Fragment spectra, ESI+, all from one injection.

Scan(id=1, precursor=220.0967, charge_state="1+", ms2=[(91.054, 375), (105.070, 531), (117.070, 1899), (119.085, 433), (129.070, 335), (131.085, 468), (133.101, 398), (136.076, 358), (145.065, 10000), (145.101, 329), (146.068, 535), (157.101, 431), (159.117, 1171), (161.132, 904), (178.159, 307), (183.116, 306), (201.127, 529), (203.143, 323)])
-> Ion formula C12H14NO3+; adduct and structure open. Elutes at 212 s.
Assigned peaks: 145.065 C10H9O+ loss of C2H5NO2; 131.085 C10H11+ loss of C2H3NO3; 119.085 C9H11+; 117.070 C9H9+; 105.070 C8H9+

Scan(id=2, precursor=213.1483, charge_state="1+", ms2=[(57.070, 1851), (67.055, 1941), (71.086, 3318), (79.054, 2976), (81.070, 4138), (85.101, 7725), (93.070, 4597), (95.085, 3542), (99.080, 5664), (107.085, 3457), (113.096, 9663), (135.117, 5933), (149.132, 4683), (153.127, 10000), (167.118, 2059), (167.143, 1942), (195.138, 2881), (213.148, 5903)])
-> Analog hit: FA 18:1;O2 | [M+H-H2O]+ | delta -84.0939 | -C6H12. (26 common, 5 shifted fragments) That gives C12H21O3+. The scaffold is a hypothesis. Elutes at 186 s.
Assigned peaks: 213.148 C12H21O3+ (precursor); 195.138 C12H19O2+ loss of H2O; 167.143 C11H19O+ loss of CH2O2; 153.127 C10H17O+ loss of C2H4O2; 149.132 C11H17+ loss of CH2O2 + H2O; 135.117 C10H15+ loss of C2H6O3; 113.096 C7H13O+; 107.085 C8H11+; 99.080 C6H11O+; 95.085 C7H11+; 93.070 C7H9+; 85.101 C6H13+; 81.070 C6H9+; 79.054 C6H7+; 71.086 C5H11+; 67.055 C5H7+; 57.070 C4H9+

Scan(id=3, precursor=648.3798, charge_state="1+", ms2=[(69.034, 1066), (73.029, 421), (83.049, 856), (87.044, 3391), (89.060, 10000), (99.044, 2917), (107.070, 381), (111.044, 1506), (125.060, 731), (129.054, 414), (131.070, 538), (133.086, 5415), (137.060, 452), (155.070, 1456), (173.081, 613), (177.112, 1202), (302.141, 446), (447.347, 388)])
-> Likely formula C28H54O15 ([M+NH4]+, ion C28H58NO15+). Elutes at 182 s.
Structure candidates for C28H54O15 [M+NH4]+, most likely first: 0.14 OCCOCCOCCOCCOCCOCCOC1COC2C(OCCOCCOCCOCCOCCO)COC12 (in silico); 0.86 something else
Assigned peaks: 177.112 C8H17O4+; 173.081 C8H13O4+; 155.070 C8H11O3+; 137.060 C8H9O2+; 133.086 C6H13O3+; 131.070 C6H11O3+; 129.054 C6H9O3+; 125.060 C7H9O2+; 111.044 C6H7O2+; 99.044 C5H7O2+; 89.060 C4H9O2+; 87.044 C4H7O2+; 83.049 C5H7O+; 73.029 C3H5O2+; 69.034 C4H5O+

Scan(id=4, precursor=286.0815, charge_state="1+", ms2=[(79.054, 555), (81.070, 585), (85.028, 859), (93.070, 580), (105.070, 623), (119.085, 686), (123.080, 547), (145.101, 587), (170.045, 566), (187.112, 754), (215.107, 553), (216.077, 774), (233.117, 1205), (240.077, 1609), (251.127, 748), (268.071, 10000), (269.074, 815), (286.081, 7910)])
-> Likely formula C14H11N3O4 ([M+H]+, ion C14H12N3O4+). Elutes at 185 s.
Assigned peaks: 286.081 C14H12N3O4+ (precursor); 268.071 C14H10N3O3+ loss of H2O; 240.077 C13H10N3O2+ loss of CH2O2; 216.077 C11H10N3O2+ loss of C3H2O2; 170.045 C7H8NO4+; 105.070 C8H9+; 85.028 C4H5O2+; 79.054 C6H7+

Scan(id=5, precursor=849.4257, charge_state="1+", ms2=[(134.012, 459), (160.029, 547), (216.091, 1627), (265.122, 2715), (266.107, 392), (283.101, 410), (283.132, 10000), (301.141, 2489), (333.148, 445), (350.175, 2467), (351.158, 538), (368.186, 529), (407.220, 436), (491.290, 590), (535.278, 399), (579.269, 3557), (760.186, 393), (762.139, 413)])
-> Not annotated. Elutes at 191 s.

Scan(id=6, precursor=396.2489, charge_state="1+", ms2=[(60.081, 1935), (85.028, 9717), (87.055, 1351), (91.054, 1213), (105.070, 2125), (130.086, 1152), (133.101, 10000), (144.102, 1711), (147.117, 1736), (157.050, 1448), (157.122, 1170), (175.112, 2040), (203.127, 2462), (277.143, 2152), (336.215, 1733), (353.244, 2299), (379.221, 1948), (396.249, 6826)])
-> Ion C20H34N3O5+; neutral C20H33N3O5, RDBE 6; structure open. Elutes at 189 s.
Assigned peaks: 396.249 C20H34N3O5+ (precursor); 379.221 C20H31N2O5+ loss of NH3; 353.244 C19H33N2O4+ loss of HNCO; 336.215 C19H30NO4+ loss of CH4N2O; 277.143 C16H21O4+; 203.127 C10H19O4+; 175.112 C12H15O+; 157.122 C9H17O2+; 157.050 C7H9O4+; 147.117 C11H15+; 144.102 C7H14NO2+; 133.101 C10H13+; 130.086 C6H12NO2+; 105.070 C8H9+; 91.054 C7H7+; 87.055 C3H7N2O+; 85.028 C4H5O2+; 60.081 C3H10N+

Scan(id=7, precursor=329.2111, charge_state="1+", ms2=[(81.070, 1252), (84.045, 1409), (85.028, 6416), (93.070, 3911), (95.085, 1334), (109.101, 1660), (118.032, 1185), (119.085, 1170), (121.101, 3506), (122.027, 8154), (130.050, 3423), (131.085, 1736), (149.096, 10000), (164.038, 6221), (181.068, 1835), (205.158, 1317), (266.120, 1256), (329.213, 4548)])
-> Ion formula C21H29O3+; adduct and structure open. Another ion of the same compound would help confirm this. Elutes at 231 s.
Assigned peaks: 329.213 C21H29O3+ (precursor); 205.158 C14H21O+; 149.096 C10H13O+; 131.085 C10H11+; 121.101 C9H13+; 119.085 C9H11+; 109.101 C8H13+; 95.085 C7H11+; 93.070 C7H9+; 85.028 C4H5O2+; 81.070 C6H9+

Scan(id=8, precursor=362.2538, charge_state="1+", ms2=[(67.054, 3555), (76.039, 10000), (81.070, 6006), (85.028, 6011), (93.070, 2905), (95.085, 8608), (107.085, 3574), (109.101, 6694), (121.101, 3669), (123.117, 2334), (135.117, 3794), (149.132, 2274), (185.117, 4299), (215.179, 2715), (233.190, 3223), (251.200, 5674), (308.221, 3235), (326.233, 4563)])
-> Lipid: CAR 11:0;O2 (C18H35NO6, [M+H]+). The places of the oxygens and of any double bond are not determined. Elutes at 207 s.
Assigned peaks: 326.233 C18H32NO4+ loss of 2 H2O; 308.221 C18H30NO3+ loss of 3 H2O; 251.200 C16H27O2+; 233.190 C16H25O+; 215.179 C16H23+; 185.117 C10H17O3+; 149.132 C11H17+; 135.117 C10H15+; 123.117 C9H15+; 121.101 C9H13+; 109.101 C8H13+; 107.085 C8H11+; 95.085 C7H11+; 93.070 C7H9+; 85.028 C4H5O2+; 81.070 C6H9+; 76.039 C2H6NO2+; 67.054 C5H7+

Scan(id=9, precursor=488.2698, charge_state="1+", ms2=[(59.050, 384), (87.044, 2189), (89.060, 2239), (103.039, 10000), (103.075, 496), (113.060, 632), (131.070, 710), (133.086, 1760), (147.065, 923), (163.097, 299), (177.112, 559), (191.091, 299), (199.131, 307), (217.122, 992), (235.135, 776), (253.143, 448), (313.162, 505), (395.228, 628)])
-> Likely formula C20H38O12 ([M+NH4]+, ion C20H42NO12+). Elutes at 180 s.
Structure candidates for C20H38O12 [M+NH4]+, most likely first: 0.25 COC(=O)CCOCCOCCOCCOCCOCCOCCOCCOCC(=O)O; 0.17 CC(=O)OCCOCCOCCOCCOCCOCCOCCOCCOCC(=O)O; 0.03 O=CCOCCOCCOCCOCCOCCOCCOCCOCCOCC(=O)O (in silico); 0.55 something else
Assigned peaks: 395.228 C18H35O9+ loss of C2H7NO3; 253.143 C14H21O4+; 217.122 C14H17O2+; 177.112 C8H17O4+; 147.065 C6H11O4+; 133.086 C6H13O3+; 131.070 C6H11O3+; 113.060 C6H9O2+; 103.075 C5H11O2+; 103.039 C4H7O3+; 89.060 C4H9O2+; 87.044 C4H7O2+

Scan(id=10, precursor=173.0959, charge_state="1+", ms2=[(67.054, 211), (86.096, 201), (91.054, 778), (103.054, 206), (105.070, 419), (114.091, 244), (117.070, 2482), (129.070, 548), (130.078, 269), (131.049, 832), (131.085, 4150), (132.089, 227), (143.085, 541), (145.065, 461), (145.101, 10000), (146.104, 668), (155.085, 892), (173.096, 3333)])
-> Ion formula C12H13O+; adduct and structure open. Elutes at 176 s.
Assigned peaks: 173.096 C12H13O+ (precursor); 155.085 C12H11+ loss of H2O; 145.101 C11H13+ loss of CO; 145.065 C10H9O+ loss of C2H4; 143.085 C11H11+ loss of CH2O; 131.085 C10H11+ loss of C2H2O; 131.049 C9H7O+ loss of C3H6; 129.070 C10H9+ loss of C2H4O; 117.070 C9H9+ loss of C3H4O; 105.070 C8H9+ loss of C4H4O; 91.054 C7H7+ loss of C5H6O

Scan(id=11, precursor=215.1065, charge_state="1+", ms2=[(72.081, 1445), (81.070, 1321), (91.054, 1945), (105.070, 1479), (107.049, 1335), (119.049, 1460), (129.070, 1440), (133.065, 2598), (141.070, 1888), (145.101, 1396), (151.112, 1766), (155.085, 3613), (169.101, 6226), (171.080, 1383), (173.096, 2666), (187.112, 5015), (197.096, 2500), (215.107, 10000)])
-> Ion formula C14H15O2+; adduct and structure open. Elutes at 224 s.
Assigned peaks: 215.107 C14H15O2+ (precursor); 197.096 C14H13O+ loss of H2O; 187.112 C13H15O+ loss of CO; 173.096 C12H13O+ loss of C2H2O; 171.080 C12H11O+ loss of C2H4O; 169.101 C13H13+ loss of CH2O2; 155.085 C12H11+ loss of C2H4O2; 145.101 C11H13+ loss of C3H2O2; 141.070 C11H9+ loss of C3H6O2; 133.065 C9H9O+ loss of C5H6O; 129.070 C10H9+ loss of C4H6O2; 119.049 C8H7O+ loss of C6H8O; 107.049 C7H7O+; 105.070 C8H9+; 91.054 C7H7+; 81.070 C6H9+

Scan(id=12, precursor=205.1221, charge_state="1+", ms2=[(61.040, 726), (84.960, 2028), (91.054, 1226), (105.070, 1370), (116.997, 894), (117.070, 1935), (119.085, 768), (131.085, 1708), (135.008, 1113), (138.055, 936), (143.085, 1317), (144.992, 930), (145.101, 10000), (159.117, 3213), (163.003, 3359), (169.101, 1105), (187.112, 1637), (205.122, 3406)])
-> Ion formula C13H17O2+; adduct and structure open. Possibly formed in the source. Elutes at 224 s.
Assigned peaks: 205.122 C13H17O2+ (precursor); 187.112 C13H15O+ loss of H2O; 169.101 C13H13+ loss of 2 H2O; 159.117 C12H15+ loss of CH2O2; 145.101 C11H13+ loss of C2H4O2; 143.085 C11H11+ loss of C2H6O2; 131.085 C10H11+ loss of C3H6O2; 119.085 C9H11+ loss of C4H6O2; 117.070 C9H9+ loss of C4H8O2; 105.070 C8H9+; 91.054 C7H7+

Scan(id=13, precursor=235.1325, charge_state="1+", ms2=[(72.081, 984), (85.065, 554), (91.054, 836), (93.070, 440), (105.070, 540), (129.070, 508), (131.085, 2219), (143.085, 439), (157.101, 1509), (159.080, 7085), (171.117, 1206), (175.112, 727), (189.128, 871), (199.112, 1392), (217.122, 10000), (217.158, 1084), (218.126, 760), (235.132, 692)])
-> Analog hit: parthenolide | C=C1C(=O)OC2C1CCC(C)=CCCC1(C)OC21 | [M+H]+ | delta -14.0157 | -CH2. (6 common, 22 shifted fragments) Ion C14H19O3+, neutral C14H18O3. Treat the relationship as a lead only. Elutes at 219 s.
Assigned peaks: 235.132 C14H19O3+ (precursor); 217.122 C14H17O2+ loss of H2O; 199.112 C14H15O+ loss of 2 H2O; 189.128 C13H17O+ loss of CH2O2; 175.112 C12H15O+ loss of C2H4O2; 171.117 C13H15+ loss of CH2O2 + H2O; 159.080 C11H11O+ loss of C3H8O2; 157.101 C12H13+ loss of C2H6O3; 143.085 C11H11+ loss of C3H8O3; 131.085 C10H11+; 129.070 C10H9+; 105.070 C8H9+; 93.070 C7H9+; 91.054 C7H7+

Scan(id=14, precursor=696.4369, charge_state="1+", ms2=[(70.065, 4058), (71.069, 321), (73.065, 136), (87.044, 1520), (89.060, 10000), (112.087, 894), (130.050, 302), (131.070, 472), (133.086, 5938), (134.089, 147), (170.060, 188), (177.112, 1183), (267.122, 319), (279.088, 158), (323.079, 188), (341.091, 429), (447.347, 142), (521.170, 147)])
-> Ion formula C30H66NO16+; adduct and structure open. Class: Organooxygen compounds. Elutes at 193 s.
Assigned peaks: 177.112 C8H17O4+; 133.086 C6H13O3+; 131.070 C6H11O3+; 89.060 C4H9O2+; 87.044 C4H7O2+

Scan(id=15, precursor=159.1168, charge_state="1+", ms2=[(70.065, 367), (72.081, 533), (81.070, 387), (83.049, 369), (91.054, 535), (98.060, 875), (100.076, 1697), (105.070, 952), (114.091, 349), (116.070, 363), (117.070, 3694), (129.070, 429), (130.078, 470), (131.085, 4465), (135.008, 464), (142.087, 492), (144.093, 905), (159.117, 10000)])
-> Ion formula C12H15+; adduct and structure open. Elutes at 222 s.
Assigned peaks: 159.117 C12H15+ (precursor); 144.093 C11H12+•; 131.085 C10H11+ loss of C2H4; 130.078 C10H10+•; 129.070 C10H9+ loss of C2H6; 117.070 C9H9+ loss of C3H6; 105.070 C8H9+ loss of C4H6; 91.054 C7H7+ loss of C5H8; 81.070 C6H9+ loss of C6H6

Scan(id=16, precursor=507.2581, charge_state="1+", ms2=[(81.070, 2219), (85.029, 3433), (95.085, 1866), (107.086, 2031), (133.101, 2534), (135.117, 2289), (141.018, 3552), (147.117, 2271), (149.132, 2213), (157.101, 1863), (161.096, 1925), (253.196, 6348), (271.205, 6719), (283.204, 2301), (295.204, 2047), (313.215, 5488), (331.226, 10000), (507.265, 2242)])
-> Ion formula C27H39O9+; adduct and structure open. Elutes at 223 s.
Assigned peaks: 331.226 C21H31O3+; 313.215 C21H29O2+; 283.204 C20H27O+; 271.205 C19H27O+; 253.196 C19H25+; 161.096 C11H13O+; 157.101 C12H13+; 149.132 C11H17+; 147.117 C11H15+; 141.018 C6H5O4+; 135.117 C10H15+; 133.101 C10H13+; 107.086 C8H11+; 95.085 C7H11+; 85.029 C4H5O2+; 81.070 C6H9+

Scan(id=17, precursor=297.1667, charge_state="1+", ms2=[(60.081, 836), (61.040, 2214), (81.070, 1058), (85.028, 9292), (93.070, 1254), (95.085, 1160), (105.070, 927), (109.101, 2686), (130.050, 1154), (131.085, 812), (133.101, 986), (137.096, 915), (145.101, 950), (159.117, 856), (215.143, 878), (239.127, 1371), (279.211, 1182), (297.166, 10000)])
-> Likely formula C14H26O5 ([M+Na]+, ion C14H26NaO5+). Another ion of the same compound would help confirm this. Elutes at 208 s.
Assigned peaks: 297.166 C14H26NaO5+ (precursor); 159.117 C12H15+; 145.101 C11H13+; 137.096 C9H13O+; 133.101 C10H13+; 131.085 C10H11+; 109.101 C8H13+; 105.070 C8H9+; 95.085 C7H11+; 93.070 C7H9+; 85.028 C4H5O2+; 81.070 C6H9+

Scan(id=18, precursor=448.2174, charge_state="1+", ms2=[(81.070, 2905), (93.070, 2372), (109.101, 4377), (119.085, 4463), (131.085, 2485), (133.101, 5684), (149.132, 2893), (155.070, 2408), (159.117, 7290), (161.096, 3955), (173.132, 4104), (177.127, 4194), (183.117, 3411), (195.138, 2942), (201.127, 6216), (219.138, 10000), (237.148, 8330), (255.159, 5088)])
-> Level 4: C20H30O10 | [M+NH4]+. Elutes at 209 s.
Assigned peaks: 255.159 C14H23O4+; 237.148 C14H21O3+; 219.138 C14H19O2+; 201.127 C14H17O+; 195.138 C12H19O2+; 183.117 C14H15+; 177.127 C12H17O+; 173.132 C13H17+; 161.096 C11H13O+; 159.117 C12H15+; 155.070 C8H11O3+; 149.132 C11H17+; 133.101 C10H13+; 131.085 C10H11+; 119.085 C9H11+; 109.101 C8H13+; 93.070 C7H9+; 81.070 C6H9+

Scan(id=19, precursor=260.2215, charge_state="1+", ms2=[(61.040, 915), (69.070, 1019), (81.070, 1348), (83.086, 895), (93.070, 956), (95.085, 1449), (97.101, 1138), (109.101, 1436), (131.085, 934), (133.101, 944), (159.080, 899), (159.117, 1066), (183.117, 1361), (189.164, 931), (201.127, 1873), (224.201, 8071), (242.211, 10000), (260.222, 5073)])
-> Likely formula C14H29NO3 ([M+H]+, ion C14H30NO3+). Elutes at 214 s.
Assigned peaks: 260.222 C14H30NO3+ (precursor); 242.211 C14H28NO2+ loss of H2O; 224.201 C14H26NO+ loss of 2 H2O; 189.164 C14H21+ loss of H9NO3; 133.101 C10H13+; 131.085 C10H11+; 109.101 C8H13+; 97.101 C7H13+; 95.085 C7H11+; 93.070 C7H9+; 83.086 C6H11+; 81.070 C6H9+; 69.070 C5H9+

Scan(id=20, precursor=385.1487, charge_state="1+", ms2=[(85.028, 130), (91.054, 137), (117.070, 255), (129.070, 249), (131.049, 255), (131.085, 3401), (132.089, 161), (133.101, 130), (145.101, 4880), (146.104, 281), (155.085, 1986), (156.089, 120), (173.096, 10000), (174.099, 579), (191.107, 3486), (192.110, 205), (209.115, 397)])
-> Likely formula C18H24O9 ([M+H]+, ion C18H25O9+). Elutes at 175 s.
Assigned peaks: 191.107 C12H15O2+; 173.096 C12H13O+; 155.085 C12H11+; 145.101 C11H13+; 131.085 C10H11+

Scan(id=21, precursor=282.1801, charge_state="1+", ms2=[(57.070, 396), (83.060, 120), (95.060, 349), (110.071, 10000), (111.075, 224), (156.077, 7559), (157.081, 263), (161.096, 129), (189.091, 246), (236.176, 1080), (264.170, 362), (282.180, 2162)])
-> Level 2: C14H23N3O3 | [M+H]+ | CCCCCCCC(=O)NC(Cc1c[nH]cn1)C(=O)O The spectrum does not separate it from His-C8:0 (CCCCCCCC(=O)NC(Cc1ncc[nH]1)C(=O)O). Elutes at 188 s.
Assigned peaks: 282.180 C14H24N3O3+ (precursor); 264.170 C14H22N3O2+ loss of H2O; 236.176 C13H22N3O+ loss of CH2O2; 156.077 C6H10N3O2+; 110.071 C5H8N3+; 95.060 C5H7N2+

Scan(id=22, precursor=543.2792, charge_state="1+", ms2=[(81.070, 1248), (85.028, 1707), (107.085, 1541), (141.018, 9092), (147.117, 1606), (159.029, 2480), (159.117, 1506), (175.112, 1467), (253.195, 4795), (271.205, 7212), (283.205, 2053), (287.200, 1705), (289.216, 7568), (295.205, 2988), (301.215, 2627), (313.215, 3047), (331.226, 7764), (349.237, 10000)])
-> Likely formula C27H42O11 ([M+H]+, ion C27H43O11+). Class: Steroids and steroid derivatives. Elutes at 219 s.
Structure candidates for C27H42O11 [M+H]+, most likely first: 0.16 CC12CCC(OC3OC(C(=O)O)C(O)C(O)C3O)CC1CCC1C2C(=O)CC2(C)C1CCC2(O)C(O)CO; 0.07 Cortolone-3-glucuronide, CC12CC(OC3OC(C(=O)O)C(O)C(O)C3O)CCC1CCC1C2C(=O)CC2(C)C1CCC2(O)C(O)CO; 0.04 CC12CCC(O)CC1CCC1C2C(O)CC2(C)C1CCC2(O)C(=O)COC1OC(C(=O)O)C(O)C(O)C1O; 0.73 something else
Assigned peaks: 349.237 C21H33O4+; 331.226 C21H31O3+; 313.215 C21H29O2+; 301.215 C20H29O2+; 295.205 C21H27O+; 289.216 C19H29O2+; 287.200 C19H27O2+; 283.205 C20H27O+; 271.205 C19H27O+; 253.195 C19H25+; 175.112 C12H15O+; 159.117 C12H15+; 159.029 C6H7O5+; 147.117 C11H15+; 141.018 C6H5O4+; 107.085 C8H11+; 85.028 C4H5O2+; 81.070 C6H9+

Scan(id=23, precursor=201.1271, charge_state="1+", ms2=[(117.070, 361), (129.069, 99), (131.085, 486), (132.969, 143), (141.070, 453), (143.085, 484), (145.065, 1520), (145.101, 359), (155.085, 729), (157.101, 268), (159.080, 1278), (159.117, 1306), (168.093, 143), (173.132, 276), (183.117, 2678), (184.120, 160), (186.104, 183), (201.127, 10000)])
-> Ion formula C14H17O+; adduct and structure open. Possibly an in-source product of scan 19. Elutes at 215 s.
Assigned peaks: 201.127 C14H17O+ (precursor); 183.117 C14H15+ loss of H2O; 173.132 C13H17+ loss of CO; 159.117 C12H15+ loss of C2H2O; 159.080 C11H11O+ loss of C3H6; 157.101 C12H13+ loss of C2H4O; 155.085 C12H11+ loss of C2H6O; 145.101 C11H13+ loss of C3H4O; 145.065 C10H9O+ loss of C4H8; 143.085 C11H11+ loss of C3H6O; 141.070 C11H9+ loss of C3H8O; 131.085 C10H11+ loss of C4H6O; 117.070 C9H9+ loss of C5H8O

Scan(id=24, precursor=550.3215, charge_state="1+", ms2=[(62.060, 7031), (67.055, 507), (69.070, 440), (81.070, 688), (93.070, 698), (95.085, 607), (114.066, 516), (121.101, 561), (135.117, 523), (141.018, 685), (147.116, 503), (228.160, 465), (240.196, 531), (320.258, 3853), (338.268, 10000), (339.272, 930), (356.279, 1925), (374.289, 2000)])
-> Ion formula C26H48NO11+; adduct and structure open. Elutes at 210 s.
Assigned peaks: 374.289 C20H40NO5+; 356.279 C20H38NO4+; 338.268 C20H36NO3+; 320.258 C20H34NO2+; 240.196 C14H26NO2+; 228.160 C12H22NO3+; 147.116 C11H15+; 141.018 C6H5O4+; 135.117 C10H15+; 121.101 C9H13+; 95.085 C7H11+; 93.070 C7H9+; 81.070 C6H9+; 69.070 C5H9+; 67.055 C5H7+; 62.060 C2H8NO+

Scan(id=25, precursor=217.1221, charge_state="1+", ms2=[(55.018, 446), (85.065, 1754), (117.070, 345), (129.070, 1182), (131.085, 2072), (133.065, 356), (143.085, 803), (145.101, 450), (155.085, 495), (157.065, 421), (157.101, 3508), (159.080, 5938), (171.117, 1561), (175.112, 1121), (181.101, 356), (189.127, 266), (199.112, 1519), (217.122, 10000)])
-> Ion formula C14H17O2+; adduct and structure open. Elutes at 218 s.
Assigned peaks: 217.122 C14H17O2+ (precursor); 199.112 C14H15O+ loss of H2O; 189.127 C13H17O+ loss of CO; 181.101 C14H13+ loss of 2 H2O; 175.112 C12H15O+ loss of C2H2O; 171.117 C13H15+ loss of CH2O2; 159.080 C11H11O+ loss of C3H6O; 157.101 C12H13+ loss of C2H4O2; 157.065 C11H9O+ loss of C3H8O; 155.085 C12H11+ loss of C2H6O2; 145.101 C11H13+ loss of C3H4O2; 143.085 C11H11+ loss of C3H6O2; 133.065 C9H9O+ loss of C5H8O; 131.085 C10H11+ loss of C4H6O2; 129.070 C10H9+ loss of C4H8O2; 117.070 C9H9+; 85.065 C5H9O+; 55.018 C3H3O+

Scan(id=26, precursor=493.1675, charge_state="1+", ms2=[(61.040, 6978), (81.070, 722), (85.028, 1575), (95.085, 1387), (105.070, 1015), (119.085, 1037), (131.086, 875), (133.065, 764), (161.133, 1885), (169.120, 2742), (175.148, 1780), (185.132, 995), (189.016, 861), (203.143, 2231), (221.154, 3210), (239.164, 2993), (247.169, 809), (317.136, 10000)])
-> Likely formula C22H30O11 ([M+Na]+, ion C22H30NaO11+). Elutes at 230 s.
Structure candidates for C22H30O11 [M+Na]+, most likely first: 0.11 CCC(CCC(C)O)COC(=O)c1ccccc1C(=O)OC1OC(C(=O)O)C(O)C(O)C1O (in silico); 0.89 something else
Assigned peaks: 317.136 C16H22NaO5+; 247.169 C16H23O2+; 239.164 C14H23O3+; 221.154 C14H21O2+; 203.143 C14H19O+; 189.016 C8H6NaO4+; 185.132 C14H17+; 175.148 C13H19+; 169.120 C8H18NaO2+; 161.133 C12H17+; 133.065 C9H9O+; 131.086 C10H11+; 119.085 C9H11+; 105.070 C8H9+; 95.085 C7H11+; 85.028 C4H5O2+; 81.070 C6H9+

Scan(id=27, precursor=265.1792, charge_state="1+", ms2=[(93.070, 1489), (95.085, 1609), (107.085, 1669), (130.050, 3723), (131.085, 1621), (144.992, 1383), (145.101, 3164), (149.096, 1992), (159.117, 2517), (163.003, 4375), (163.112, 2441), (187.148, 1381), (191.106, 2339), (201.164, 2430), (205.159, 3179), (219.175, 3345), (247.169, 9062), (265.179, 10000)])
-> Ion formula C16H25O3+; adduct and structure open. Elutes at 234 s.
Assigned peaks: 265.179 C16H25O3+ (precursor); 247.169 C16H23O2+ loss of H2O; 219.175 C15H23O+ loss of CH2O2; 205.159 C14H21O+ loss of C2H4O2; 201.164 C15H21+ loss of CH2O2 + H2O; 191.106 C12H15O2+ loss of C4H10O; 187.148 C14H19+ loss of C2H6O3; 163.112 C11H15O+; 159.117 C12H15+; 149.096 C10H13O+; 145.101 C11H13+; 131.085 C10H11+; 107.085 C8H11+; 95.085 C7H11+; 93.070 C7H9+

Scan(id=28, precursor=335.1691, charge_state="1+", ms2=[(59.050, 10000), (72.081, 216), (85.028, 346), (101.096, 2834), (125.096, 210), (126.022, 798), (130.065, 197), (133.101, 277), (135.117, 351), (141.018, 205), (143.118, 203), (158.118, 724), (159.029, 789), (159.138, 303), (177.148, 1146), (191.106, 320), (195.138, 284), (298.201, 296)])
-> Ion formula C15H27O8+; adduct and structure open. Another ion of the same compound would help confirm this. Elutes at 174 s.
Assigned peaks: 177.148 C9H21O3+; 159.029 C6H7O5+; 101.096 C6H13O+; 59.050 C3H7O+

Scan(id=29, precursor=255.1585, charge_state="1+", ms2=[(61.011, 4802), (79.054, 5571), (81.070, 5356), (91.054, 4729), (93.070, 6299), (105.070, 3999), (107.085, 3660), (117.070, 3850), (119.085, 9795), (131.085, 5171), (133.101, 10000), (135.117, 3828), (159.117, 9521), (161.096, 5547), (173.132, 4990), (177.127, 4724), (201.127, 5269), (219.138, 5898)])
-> Level 3: related to the [M+H]+ ion of ilicic acid, C=C(C(=O)O)C1CCC2(C)CCCC(C)(O)C2C1, with +O -CH2 (+1.9793 Da). 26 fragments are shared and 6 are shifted. Ion C14H23O4+, neutral C14H22O4. The formula is firmer than the structure. Elutes at 209 s.
Assigned peaks: 219.138 C14H19O2+ loss of 2 H2O; 201.127 C14H17O+ loss of 3 H2O; 177.127 C12H17O+ loss of C2H6O3; 173.132 C13H17+ loss of CH6O4; 161.096 C11H13O+ loss of C3H10O3; 159.117 C12H15+ loss of C2H8O4; 135.117 C10H15+; 133.101 C10H13+; 131.085 C10H11+; 119.085 C9H11+; 117.070 C9H9+; 107.085 C8H11+; 105.070 C8H9+; 93.070 C7H9+; 91.054 C7H7+; 81.070 C6H9+; 79.054 C6H7+

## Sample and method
Organism or sample type: Homo sapiens
Mass spectrometer: Q Exactive
Method: C18 RP-UHPLC, positive mode, Q Exactive
Material: urine
Clinical group: no diabetes, overweight
Study: IIN - Seed Urine Data
Tags: Urine, Diabetes, Human
